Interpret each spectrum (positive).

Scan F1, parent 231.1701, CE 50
# up to 5%
132.1018 [C6H14NO2+ (C5H9NO lost)]
# 5 to 20%
55.0541 [C4H7+],69.0697
# over 50%
72.0807 [C4H10N+],86.0963 [C5H12N+]
ID: [M+H]+, C11H22N2O3, CCC(C)C(NC(=O)C(N)C(C)C)C(=O)O, ValylIsoleucine [level 2] Alternative with the same formula: Leucylvaline (CC(C)CC(N)C(=O)NC(C(=O)O)C(C)C). Retention time: 2.2 min.

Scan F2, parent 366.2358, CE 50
# up to 5%
75.8916
# 5 to 20%
70.0651 [C4H8N+],86.0968 [C5H12N+],120.0811 [C8H10N+],137.0592 [C8H9O2+],138.0627 [C4H9N3NaO+],140.0681 [C5H11NNaO2+],164.0688 [C7H11NNaO2+],362.2455
# 20 to 50%
154.0845 [C6H13NNaO2+],253.1522 [C11H22N2NaO3+],267.1681 [C12H24N2NaO3+ (C5H9NO lost)]
# over 50%
366.2363 [C17H33N3NaO4+ (precursor)]
ID: Ion C17H33N3NaO4+, likely [M+Na]+ of C17H33N3O4; structure open. (p = 0.98). Retention time: 2.2 min.

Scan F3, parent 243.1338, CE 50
# 5 to 20%
56.0496 [C3H6N+],69.0697 [C5H9+],85.0399 [C3H5N2O+],126.0548 [C6H8NO2+],129.0661 [C5H9N2O2+],132.1021 [C6H14NO2+],197.1281 [C10H17N2O2+ (CH2O2 lost)]
# 20 to 50%
70.0651 [C4H8N+],84.0807 [C5H10N+],98.0599 [C5H8NO+],98.0964 [C6H12N+],226.1628
# over 50%
84.0443 [C4H6NO+],86.0963 [C5H12N+]
ID: Ion C11H19N2O4+, likely [M+H]+ of C11H18N2O4; structure open. Likely class: Carboxylic acids and derivatives. (p = 0.75). Retention time: 2.2 min.

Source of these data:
Mass spectrometer: Thermo Orbitrap Exploris 240
Run type: pooled QC
Sample metadata: material: Bacterial cells
Title: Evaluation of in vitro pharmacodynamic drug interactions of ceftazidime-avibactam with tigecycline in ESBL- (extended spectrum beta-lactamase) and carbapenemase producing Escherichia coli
